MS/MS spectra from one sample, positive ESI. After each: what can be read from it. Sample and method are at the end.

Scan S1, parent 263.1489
strong (>30%): 73.0648 [C4H9O+]
medium (5-30%): 114.8927 112.8955
weak (<5%): 174.9845 164.0143 75.0997
Call: Composition C12H23O6+; not identified further. Estimated probability 1.00. It comes off at 0.6 min.
Ranked candidates for C12H22O6 [M+H]+: 0.15 Etoglucid, C(COCCOCC1CO1)OCCOCC1CO1; 0.85 something else

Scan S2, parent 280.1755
strong (>30%): 73.0648 [C4H9O+]
weak (<5%): 266.9695 251.2655 204.9152 182.8192 173.0804
Call: Composition C12H26NO6+; not identified further. Estimated probability 0.99. It comes off at 0.6 min.

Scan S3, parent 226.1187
strong (>30%): 168.0651 [C8H10NO3+ loss of C2H6N2] 150.0546 [C8H8NO2+ loss of C2H8N2O]
medium (5-30%): 122.0599 [C7H8NO+] 106.0651 [C7H8N+] 102.9680 94.0651 [C6H8N+]
weak (<5%): 138.9889 120.9786
Call: Ion formula probably C10H16N3O3+. This ion alone may not settle the call. Estimated probability 0.79. It comes off at 0.6 min.

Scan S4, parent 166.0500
strong (>30%): 166.0495 [C8H8NO3+ (precursor)] 148.0391 [C8H6NO2+ loss of H2O]
medium (5-30%): 124.0866 120.0192
Call: C8H8NO3+; most likely C8H7NO3 as [M+H]+. No structure assigned. Estimated probability 0.92. It comes off at 0.8 min.
Ranked candidates for C8H7NO3 [M+H]+: 0.07 3-hydroxy-2,3-dihydro-1H-indole-5,6-dione, O=C1C=C2NCC(O)C2=CC1=O; 0.05 1H-pyrrolo[2,1-c][1,4]oxazine-6-carboxylic acid, O=C(O)c1ccc2n1C=COC2; 0.88 something else

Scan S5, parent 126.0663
strong (>30%): 126.0660 [C5H8N3O+ (precursor)]
medium (5-30%): 109.0395 [C5H5N2O+ loss of NH3] 108.0555 [C5H6N3+ loss of H2O] 83.0603 [C4H7N2+ loss of HNCO] 81.0447 [C4H5N2+ loss of CH3NO]
weak (<5%): 82.0287 [C4H4NO+ loss of CH4N2] 71.0238
Call: C5H7N3O, seen as [M+H]+. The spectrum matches 5-methylcytosine, Cc1cnc(O)[nH]c1=N (MSI level 2). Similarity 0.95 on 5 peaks. It comes off at 1.0 min.

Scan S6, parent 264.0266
strong (>30%): 166.0495 [C8H8NO3+ loss of H3PO4]
medium (5-30%): 264.0261 [C8H11NO7P+ (precursor)] 246.0156 [C8H9NO6P+ loss of H2O] 148.0390 120.0442 [C7H6NO+]
weak (<5%): 182.7763 125.9647 123.0123 106.9852 68.0175 60.0594 55.0841 54.0596
Call: C8H11NO7P+; most likely C8H10NO7P as [M+H]+. No structure assigned. Estimated probability 0.97. It comes off at 1.5 min.
Ranked candidates for C8H10NO7P [M+H]+: 0.10 Cc1ncc(COP(=O)(O)O)c(C(=O)O)c1O; 0.06 O=Cc1c(CO)cnc(COP(=O)(O)O)c1O (in silico); 0.05 O=Cc1c(COP(=O)(O)O)cnc(CO)c1O; 0.79 something else

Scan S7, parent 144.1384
strong (>30%): 144.1380 [C8H18NO+ (precursor)] 85.0647 [C5H9O+ loss of C3H9N]
medium (5-30%): 67.0543 [C5H7+ loss of C3H11NO]
weak (<5%): 68.0579
Call: Composition C8H18NO+; not identified further. Estimated probability 1.00. It comes off at 2.0 min.

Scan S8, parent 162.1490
strong (>30%): 162.1485 [C8H20NO2+ (precursor)] 144.1380 [C8H18NO+ loss of H2O] 85.0647 [C5H9O+ loss of C3H11NO]
medium (5-30%): 67.0541 [C5H7+ loss of C3H13NO2]
weak (<5%): 96.9468 92.9350 71.0294 59.9639
Call: Composition C8H20NO2+; not identified further. Estimated probability 0.98. It comes off at 2.2 min.

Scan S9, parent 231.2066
strong (>30%): 130.0860 [C6H12NO2+] 84.0807 [C5H10N+]
medium (5-30%): 231.2056 [C12H27N2O2+ (precursor)] 172.1326 [C9H18NO2+ loss of C3H9N] 114.8929 112.8954
weak (<5%): 92.9845 59.0567 50.9701 50.0155
Call: Composition C12H27N2O2+; not identified further. Estimated probability 0.98. It comes off at 2.5 min.

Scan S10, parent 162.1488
strong (>30%): 162.1485 [C8H20NO2+ (precursor)] 144.1379 [C8H18NO+ loss of H2O] 85.0648 [C5H9O+ loss of C3H11NO]
medium (5-30%): 140.1433 67.0541 [C5H7+ loss of C3H13NO2]
weak (<5%): 52.0750
Call: Composition C8H20NO2+; not identified further. Estimated probability 0.98. It comes off at 2.5 min.

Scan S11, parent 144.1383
strong (>30%): 144.1379 [C8H18NO+ (precursor)] 85.0647 [C5H9O+ loss of C3H9N]
medium (5-30%): 67.0542 [C5H7+ loss of C3H11NO]
Call: Composition C8H18NO+; not identified further. Estimated probability 0.99. It comes off at 3.0 min.

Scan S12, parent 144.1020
strong (>30%): 85.0647 [C5H9O+ loss of C2H5NO]
medium (5-30%): 84.0808 [C5H10N+ loss of C2H4O2] 67.0542 [C5H7+ loss of C2H7NO2]
weak (<5%): 65.0385
Call: Composition C7H14NO2+; not identified further. Estimated probability 1.00. It comes off at 3.9 min.

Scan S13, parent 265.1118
strong (>30%): 122.0711 [C6H8N3+]
medium (5-30%): 144.0475 [C6H10NOS+] 81.0446 [C4H5N2+]
weak (<5%): 126.0371
Call: Composition C12H17N4OS+; not identified further. Estimated probability 1.00. It comes off at 5.5 min.

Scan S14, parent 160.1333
strong (>30%): 160.1328 [C8H18NO2+ (precursor)] 101.0596 [C5H9O2+ loss of C3H9N]
medium (5-30%): 83.0491 [C5H7O+ loss of C3H11NO] 72.0806 [C4H10N+ loss of C4H8O2]
weak (<5%): 154.1325 102.9113
Call: Composition C8H18NO2+; not identified further. Estimated probability 1.00. It comes off at 6.7 min.

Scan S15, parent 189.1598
strong (>30%): 130.0861 [C6H12NO2+ loss of C3H9N] 84.0808 [C5H10N+]
medium (5-30%): 189.1593 [C9H21N2O2+ (precursor)]
weak (<5%): 144.1381
Call: Composition C9H21N2O2+; not identified further. Estimated probability 1.00. It comes off at 8.7 min.

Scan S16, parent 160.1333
strong (>30%): 160.1328 [C8H18NO2+ (precursor)] 101.0595 [C5H9O2+ loss of C3H9N]
medium (5-30%): 84.0807 [C5H10N+ loss of C3H8O2] 83.0491 [C5H7O+ loss of C3H11NO]
weak (<5%): 128.8292 100.0753 [C5H10NO+ loss of C3H8O] 83.0514 82.0163 76.9667 73.8942 72.0807 [C4H10N+ loss of C4H8O2]
Call: Composition C8H18NO2+; not identified further. Estimated probability 1.00. It comes off at 8.9 min.

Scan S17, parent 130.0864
strong (>30%): 84.0807 [C5H10N+ loss of CH2O2]
medium (5-30%): 130.0863 [C6H12NO2+ (precursor)] 125.9526 85.0397 80.8759 71.0602
Call: Composition C6H12NO2+; not identified further. Possibly formed in the source. Estimated probability 1.00. It comes off at 9.0 min.

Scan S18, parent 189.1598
strong (>30%): 130.0860 [C6H12NO2+ loss of C3H9N] 84.0807 [C5H10N+]
medium (5-30%): 189.1593 [C9H21N2O2+ (precursor)]
weak (<5%): 144.1380
Call: Composition C9H21N2O2+; not identified further. Estimated probability 1.00. It comes off at 9.2 min.

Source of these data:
Mass spectrometer: Thermo Fusion
Material: metabolite standards
Run type: standard
Method: positive ion mode
Dataset: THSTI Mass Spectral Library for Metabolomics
Keywords: metabolomics, standards
